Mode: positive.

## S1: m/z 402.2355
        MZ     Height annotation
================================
    70.066         14   C4H8N+
    72.082         18  C4H10N+
    84.082          9  C5H10N+
    86.097        100  C5H12N+
    87.056         10 C3H7N2O+
   110.072          4  C5H8N3+
   116.071          9 C5H10NO2+
   118.087          4 C5H12NO2+
   129.103          9 C6H13N2O+
   143.118         17 C7H15N2O+
   152.071          4 C8H10NO2+
   156.077          5 C6H10N3O2+
   161.048          4
   162.055          8 C9H8NO2+
   171.113         12 C8H15N2O2+
   175.108          7 C7H15N2O3+
   181.050          4  C9H9O4+
   183.113          5 C9H15N2O2+
   186.124          6 C8H16N3O2+
   187.145          4 C9H19N2O2+
   198.077          9 C9H12NO4+
   200.140         28 C9H18N3O2+
   207.053          9
   215.103          7 C9H15N2O4+ (loss of C8H17N3O2)
   228.135          9 C10H18N3O3+ (loss of C7H14N2O3)
   232.130          5 C9H18N3O4+ (loss of C8H14N2O2)
Annotation: C17H32N5O6+; most likely C17H31N5O6 as [M+H]+. No structure assigned. Likely class: Polypeptides. (p = 0.91). Retention time: 8.8 min.

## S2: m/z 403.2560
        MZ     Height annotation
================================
    70.066         21   C4H8N+
    72.082         17  C4H10N+
    74.061          4  C3H8NO+
    84.081         12  C5H10N+
    86.097        100  C5H12N+
    87.100          5
   110.072          5  C5H8N3+
   116.071         10 C5H10NO2+
   129.103          6 C6H13N2O+
   130.087          4 C6H12NO2+
   143.118         20 C7H15N2O+
   152.071         18 C8H10NO2+
   156.077          4 C6H10N3O2+
   161.047         23
   162.055         42 C9H8NO2+
   171.113         13 C8H15N2O2+
   181.050         20  C9H9O4+
   187.145         21 C9H19N2O2+
   189.043         15
   189.124          5 C8H17N2O3+
   198.077         27 C9H12NO4+
   200.140          5 C9H18N3O2+
   207.053         44 C8H7N4O3+ (loss of C10H28O3)
   215.139         10 C10H19N2O3+ (loss of C8H16N2O3)
   233.150         10 C10H21N2O4+ (loss of C8H14N2O2)
   339.098         10
Annotation: C18H35N4O6+; most likely C18H34N4O6 as [M+H]+. No structure assigned. (p = 0.96). Retention time: 8.8 min.

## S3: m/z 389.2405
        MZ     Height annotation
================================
    70.066         20   C4H8N+
    72.082         11  C4H10N+
    84.081         13  C5H10N+
    86.097         30  C5H12N+
   101.072          5 C4H9N2O+
   110.072          5  C5H8N3+
   116.071         11 C5H10NO2+
   118.087          5 C5H12NO2+
   120.081          4  C8H10N+
   129.103          6 C6H13N2O+
   130.087          5 C6H12NO2+
   132.102          6 C6H14NO2+
   143.118         11 C7H15N2O+
   156.077          4 C6H10N3O2+
   171.113          4 C8H15N2O2+
   173.129        100 C8H17N2O2+
   175.120          4 C6H15N4O2+
   189.124         20 C8H17N2O3+
   201.124         33 C9H17N2O3+ (loss of C8H16N2O3)
   258.145          4 C11H20N3O4+ (loss of C6H13NO2)
Annotation: C17H33N4O6+; most likely C17H32N4O6 as [M+H]+. No structure assigned. Likely class: Polypeptides. (p = 0.95). Retention time: 8.8 min.

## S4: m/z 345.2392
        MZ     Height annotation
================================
    70.066         29   C4H8N+
    72.082         23  C4H10N+
    84.045          6  C4H6NO+
    84.081         75  C5H10N+
    86.097         37  C5H12N+
    88.040          5 C3H6NO2+
   110.072         11
   116.071         40 C5H10NO2+
   117.075          9
   120.081          6  C8H10N+
   128.071          5 C6H10NO2+
   129.103         15 C6H13N2O+
   130.050          4 C5H8NO3+
   130.087        100 C6H12NO2+
   132.102          6 C6H14NO2+
   136.076          4 C8H10NO+
   143.118         10 C7H15N2O+
   147.113          5 C6H15N2O2+ (loss of C11H18O3)
   156.077         15
   187.108          4 C8H15N2O3+ (loss of C9H18O2)
   189.124          4 C8H17N2O3+ (loss of C9H16O2)
   198.149          5 C11H20NO2+ (loss of C6H13NO3)
   201.124          9 C9H17N2O3+ (loss of C8H16O2)
   202.127          7
   282.207         19 C16H28NO3+ (loss of CH5NO2)
   327.229          7 C17H31N2O4+ (loss of H2O)
   345.239         64 C17H33N2O5+ precursor
Annotation: C17H33N2O5+; most likely C17H32N2O5 as [M+H]+. No structure assigned. (p = 0.81). Retention time: 8.8 min.
Chance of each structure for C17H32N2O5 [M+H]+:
- NCCCCC(NC(=O)CCCCCCCCCC(=O)O)C(=O)O (in silico): 7%
- NC(CCCCNC(=O)CCCCCCCCCC(=O)O)C(=O)O (in silico): 3%
- something else: 90%

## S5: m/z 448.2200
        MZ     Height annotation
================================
    70.066        100   C4H8N+
    72.082          9  C4H10N+
    84.081          9  C5H10N+
    86.097         13  C5H12N+
   110.072          5  C5H8N3+
   115.087          5 C5H11N2O+
   116.071          8 C5H10NO2+
   120.081         20  C8H10N+
   212.104         17 C9H14N3O3+
   213.124          4 C10H17N2O3+
   217.134         35 C13H17N2O+
   237.124         10 C12H17N2O3+
   245.129         11 C14H17N2O2+
   334.177          7 C17H24N3O4+ (loss of C4H6N2O2)
   342.146          5 C18H20N3O4+ (loss of C3H10N2O2)
Annotation: C21H30N5O6+; most likely C21H29N5O6 as [M+H]+. No structure assigned. Likely class: Polypeptides. (p = 0.93). Retention time: 8.9 min.
Chance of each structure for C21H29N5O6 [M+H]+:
- CC(NC(=O)C(Cc1ccccc1)NC(=O)C1CCCN1C(=O)C(N)CC(N)=O)C(=O)O (in silico): 14%
- something else: 86%

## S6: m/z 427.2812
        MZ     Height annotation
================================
    70.066        100   C4H8N+
    72.082         58  C4H10N+
    74.061          6  C3H8NO+
    84.045         10  C4H6NO+
    84.081         40  C5H10N+
    86.097         59  C5H12N+
   102.056          7 C4H8NO2+
   110.072         20
   114.067         15
   116.071         50 C5H10NO2+
   120.081          8  C8H10N+
   128.071          8 C6H10NO2+
   129.103          9 C6H13N2O+
   130.087         15 C6H12NO2+
   134.097         19  C9H12N+
   136.076          7 C8H10NO+
   147.113          9 C6H15N2O2+
   156.077         16
   171.113          9 C8H15N2O2+
   173.093          7 C7H13N2O3+
   199.108         13 C9H15N2O3+
   213.124         30 C10H17N2O3+
   229.155          7 C11H21N2O3+ (loss of C11H18O3)
   235.144          7 C13H19N2O2+ (loss of C9H20O4)
   251.140          7 C13H19N2O3+ (loss of C9H20O3)
   269.155         10
   312.193          9
   338.212          9 C22H28NO2+ (loss of H11NO4)
   355.239         15 C22H31N2O2+ (loss of H8O4)
   356.222          9 C22H30NO3+ (loss of H9NO3)
   373.179          6
   373.249         52 C22H33N2O3+ (loss of 3 H2O)
   374.230          6
   391.260         49 C22H35N2O4+ (loss of 2 H2O)
   409.272         32 C22H37N2O5+ (loss of H2O)
   427.280         12 C22H39N2O6+ precursor
Annotation: C22H39N2O6+; most likely C22H38N2O6 as [M+H]+. No structure assigned. Likely class: Carboxylic acids and derivatives. (p = 0.93). Retention time: 8.9 min.

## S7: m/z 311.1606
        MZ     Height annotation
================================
    70.066         12   C4H8N+
    72.082          6  C4H10N+
    84.082         19  C5H10N+
    86.097          9  C5H12N+
    96.045          5  C5H6NO+
   116.071         11 C5H10NO2+ (loss of C10H13NO3)
   130.087          5 C6H12NO2+ (loss of C9H11NO3)
   136.040        100 C7H6NO2+ (loss of C8H17NO3)
   222.113          6 C12H16NO3+ (loss of C3H7NO2)
   265.155          4 C14H21N2O3+ (loss of CH2O2)
   267.135          7 C13H19N2O4+ (loss of C2H4O)
   311.161         54 C15H23N2O5+ precursor
Annotation: Ion formula probably C15H23N2O5+. This ion alone may not settle the call. (p = 0.75). Retention time: 8.9 min.

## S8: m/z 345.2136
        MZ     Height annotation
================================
    56.050          5   C3H6N+
    70.066         55   C4H8N+
    72.082         69  C4H10N+
    74.061          6  C3H8NO+
    82.066          6   C5H8N+
    84.045         17  C4H6NO+
    84.081         63  C5H10N+
    86.097         85  C5H12N+
    87.100          6
    88.040          8 C3H6NO2+
   102.055          5 C4H8NO2+
   110.072         19  C5H8N3+
   114.067          6 C4H8N3O+
   116.071         68 C5H10NO2+
   117.075         19
   118.087         17 C5H12NO2+
   120.081         11  C8H10N+
   128.071          6 C6H10NO2+
   129.103        100 C6H13N2O+
   130.087         25 C6H12NO2+
   132.102         20 C6H14NO2+
   143.118         87 C7H15N2O+
   144.113          8 C6H14N3O+
   147.113          6 C6H15N2O2+ (loss of C9H14N2O3)
   148.112         26 C10H14N+ (loss of C5H15N3O5)
   156.077         13 C6H10N3O2+ (loss of C9H19NO3)
   157.097         19 C7H13N2O2+ (loss of C8H16N2O3)
   171.113         19 C8H15N2O2+ (loss of C7H14N2O3)
   175.108         26 C7H15N2O3+ (loss of C8H14N2O2)
   189.124         25 C8H17N2O3+ (loss of C7H12N2O2)
   201.124         20 C9H17N2O3+ (loss of C6H12N2O2)
   202.127         18
   287.104          7
   291.135          5
   298.177          7 C14H24N3O4+ (loss of CH5NO)
   327.202          8 C15H27N4O4+ (loss of H2O)
Annotation: C15H29N4O5+; most likely C15H28N4O5 as [M+H]+. No structure assigned. (p = 0.99). Retention time: 8.9 min.

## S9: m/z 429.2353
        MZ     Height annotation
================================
    70.066         82   C4H8N+
    72.082         18  C4H10N+
    84.081         12  C5H10N+
    86.097         17  C5H12N+
   110.072          5  C5H8N3+
   114.067         13 C4H8N3O+
   116.071          9 C5H10NO2+
   120.081          6  C8H10N+
   129.103          4 C6H13N2O+
   169.134          4 C9H17N2O+
   187.108         24 C8H15N2O3+
   215.139        100 C10H19N2O3+
   393.276          5
Annotation: C19H33N4O7+; most likely C19H32N4O7 as [M+H]+. No structure assigned. Likely class: Polypeptides. (p = 0.95). Retention time: 8.9 min.
Chance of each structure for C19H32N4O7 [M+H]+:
- CC(C)C(N)C(=O)NC(CC(=O)O)C(=O)N1CCCC1C(=O)NC(C(=O)O)C(C)C (in silico): 22%
- something else: 78%

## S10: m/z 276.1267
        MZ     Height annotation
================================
    93.070         10 C7H9+ (loss of C5H13NO4S)
   117.070          8 C9H9+ (loss of C3H13NO4S)
   121.065         14 C8H9O+ (loss of C4H13NO3S)
   135.081         41 C9H11O+ (loss of C3H11NO3S)
   153.091         18 C9H13O2+ (loss of C3H9NO2S)
   163.075         80 C10H11O2+ (loss of C2H11NO2S)
   181.086        100 C10H13O3+ (loss of C2H9NOS)
   199.097         47 C10H15O4+ (loss of C2H7NS)
   259.100         33 C12H19O4S+ (loss of NH3)
Annotation: Ion formula C12H22NO4S+; adduct and structure open. (p = 0.99). Retention time: 9.0 min.

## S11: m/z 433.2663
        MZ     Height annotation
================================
    56.050          5   C3H6N+
    70.066         44   C4H8N+
    72.082         35  C4H10N+
    74.061         47  C3H8NO+
    84.045          9  C4H6NO+
    84.081         28  C5H10N+
    86.097         44  C5H12N+
   101.072         13 C4H9N2O+
   102.055          5 C4H8NO2+
   110.072         15  C5H8N3+
   114.067          8 C4H8N3O+
   116.071         20 C5H10NO2+
   118.087         13 C5H12NO2+
   120.081          8  C8H10N+
   126.092          5 C7H12NO+
   129.103          7 C6H13N2O+
   130.087         11 C6H12NO2+
   132.102          6 C6H14NO2+
   143.118          7 C7H15N2O+
   155.118          5 C8H15N2O+
   156.077          8 C6H10N3O2+
   173.129         32 C8H17N2O2+
   187.109          5 C8H15N2O3+
   187.145        100 C9H19N2O2+
   201.124         24 C9H17N2O3+
   215.140         30 C10H19N2O3+
   219.081          8 C16H11O+
   219.134         43 C9H19N2O4+
   229.119          5 C10H17N2O4+
   233.150          7 C10H21N2O4+
   257.186          5 C13H25N2O3+ (loss of C6H12N2O4)
   290.115          8
   314.208          7 C15H28N3O4+ (loss of C4H9NO3)
   379.296          9
   397.306          7
   415.318          6
Annotation: C19H37N4O7+; most likely C19H36N4O7 as [M+H]+. No structure assigned. (p = 0.95). Retention time: 9.0 min.

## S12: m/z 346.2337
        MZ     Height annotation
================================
    86.097         12  C5H12N+
   101.071          7 C4H9N2O+
   155.118         10 C8H15N2O+ (loss of C8H17NO4)
   187.144        100 C9H19N2O2+ (loss of C7H13NO3)
   201.123         21 C9H17N2O3+ (loss of C7H15NO2)
   215.139          9 C10H19N2O3+ (loss of C6H13NO2)
   328.166          8
Annotation: C16H32N3O5+; most likely C16H31N3O5 as [M+H]+. No structure assigned. (p = 0.97). Retention time: 9.0 min.

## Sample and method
Source given for the study: C57BL/6
Acquired on: Q-Exactive
Study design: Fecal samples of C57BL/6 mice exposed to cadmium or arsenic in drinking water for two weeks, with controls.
Method: nanoLC Q-Exactive positive DDA
Title: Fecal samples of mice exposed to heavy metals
